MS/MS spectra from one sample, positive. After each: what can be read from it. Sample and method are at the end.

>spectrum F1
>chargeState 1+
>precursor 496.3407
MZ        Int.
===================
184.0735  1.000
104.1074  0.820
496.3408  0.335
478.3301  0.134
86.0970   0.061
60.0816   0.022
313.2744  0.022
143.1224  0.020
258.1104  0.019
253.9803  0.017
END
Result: [M+H]+ of LPC 16:0, C24H50NO7P (rule-based lipid annotation). RT = 444 s.
Assigned peaks: 496.3408 C24H51NO7P+ precursor; 478.3301 C24H49NO6P+; 184.0735 C5H15NO4P+; 104.1074 C5H14NO+; 86.0970 C5H12N+

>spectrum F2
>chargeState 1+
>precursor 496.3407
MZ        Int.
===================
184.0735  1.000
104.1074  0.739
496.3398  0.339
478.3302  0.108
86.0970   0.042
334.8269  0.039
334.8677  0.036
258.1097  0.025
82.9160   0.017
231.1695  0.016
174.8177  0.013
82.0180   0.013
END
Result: [M+H]+ of LPC 16:0, C24H50NO7P (rule-based lipid annotation). RT = 441 s.
Assigned peaks: 496.3398 C24H51NO7P+ precursor; 478.3302 C24H49NO6P+; 184.0735 C5H15NO4P+; 104.1074 C5H14NO+; 86.0970 C5H12N+

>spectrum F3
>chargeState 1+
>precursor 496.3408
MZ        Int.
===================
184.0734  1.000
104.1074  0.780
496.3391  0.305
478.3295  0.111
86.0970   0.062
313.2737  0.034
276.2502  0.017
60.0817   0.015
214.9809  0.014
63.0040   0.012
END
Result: LPC 16:0, C24H50NO7P, [M+H]+; lysophosphatidylcholine by its class-specific fragments. RT = 443 s.
Assigned peaks: 496.3391 C24H51NO7P+ precursor; 478.3295 C24H49NO6P+; 184.0734 C5H15NO4P+; 104.1074 C5H14NO+; 86.0970 C5H12N+

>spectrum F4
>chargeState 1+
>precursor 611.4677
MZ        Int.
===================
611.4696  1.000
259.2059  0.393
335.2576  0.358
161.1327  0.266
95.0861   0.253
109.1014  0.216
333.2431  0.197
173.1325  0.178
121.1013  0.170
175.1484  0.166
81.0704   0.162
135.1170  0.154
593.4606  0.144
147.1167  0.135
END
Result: Composition C39H63O5+; not identified further. RT = 452 s.
Assigned peaks: 611.4696 C39H63O5+ precursor; 335.2576 C21H35O3+; 333.2431 C21H33O3+; 259.2059 C18H27O+; 175.1484 C13H19+; 173.1325 C13H17+; 161.1327 C12H17+; 147.1167 C11H15+; 135.1170 C10H15+; 121.1013 C9H13+; 109.1014 C8H13+; 95.0861 C7H11+; 81.0704 C6H9+

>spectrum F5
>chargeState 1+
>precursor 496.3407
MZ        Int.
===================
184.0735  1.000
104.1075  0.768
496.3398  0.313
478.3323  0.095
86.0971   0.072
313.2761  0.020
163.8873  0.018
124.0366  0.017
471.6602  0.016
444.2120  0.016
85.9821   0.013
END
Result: LPC 16:0, C24H50NO7P, [M+H]+; lysophosphatidylcholine by its class-specific fragments. RT = 443 s.
Assigned peaks: 496.3398 C24H51NO7P+ precursor; 184.0735 C5H15NO4P+; 104.1075 C5H14NO+; 86.0971 C5H12N+

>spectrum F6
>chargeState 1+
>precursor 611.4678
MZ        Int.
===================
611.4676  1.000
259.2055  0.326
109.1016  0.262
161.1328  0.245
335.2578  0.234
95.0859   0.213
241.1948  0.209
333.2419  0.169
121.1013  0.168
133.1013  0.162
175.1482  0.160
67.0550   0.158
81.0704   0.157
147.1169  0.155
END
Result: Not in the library, but it fragments like DG 36:6 offset by -2.0157 = -H2. That gives C39H62O5 ([M+H]+). Treat the relationship as a lead only. RT = 453 s.
Assigned peaks: 611.4676 C39H63O5+ precursor; 335.2578 C21H35O3+; 333.2419 C21H33O3+; 259.2055 C18H27O+; 175.1482 C13H19+; 161.1328 C12H17+; 147.1169 C11H15+; 133.1013 C10H13+; 121.1013 C9H13+; 109.1016 C8H13+; 95.0859 C7H11+; 81.0704 C6H9+; 67.0550 C5H7+

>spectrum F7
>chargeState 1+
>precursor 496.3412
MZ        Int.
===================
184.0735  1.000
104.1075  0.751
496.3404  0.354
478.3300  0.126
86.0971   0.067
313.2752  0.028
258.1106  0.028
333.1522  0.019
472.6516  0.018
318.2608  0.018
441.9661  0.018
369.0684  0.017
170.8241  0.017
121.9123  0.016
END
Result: LPC 16:0, C24H50NO7P, [M+H]+; lysophosphatidylcholine by its class-specific fragments. The spectrum gives chain length, not branching or attachment site. RT = 440 s.
Assigned peaks: 496.3404 C24H51NO7P+ precursor; 478.3300 C24H49NO6P+; 184.0735 C5H15NO4P+; 104.1075 C5H14NO+; 86.0971 C5H12N+

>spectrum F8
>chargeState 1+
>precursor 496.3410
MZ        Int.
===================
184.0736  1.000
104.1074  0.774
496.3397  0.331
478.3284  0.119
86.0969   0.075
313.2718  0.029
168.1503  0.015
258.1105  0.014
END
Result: Level 3: LPC 16:0 | C24H50NO7P | [M+H]+. RT = 440 s.
Assigned peaks: 496.3397 C24H51NO7P+ precursor; 478.3284 C24H49NO6P+; 184.0736 C5H15NO4P+; 104.1074 C5H14NO+; 86.0969 C5H12N+

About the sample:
Species: Anemone
MS platform: Orbitrap Fusion
This injection: material: stem; setting: botanical garden, adult live plants
Study: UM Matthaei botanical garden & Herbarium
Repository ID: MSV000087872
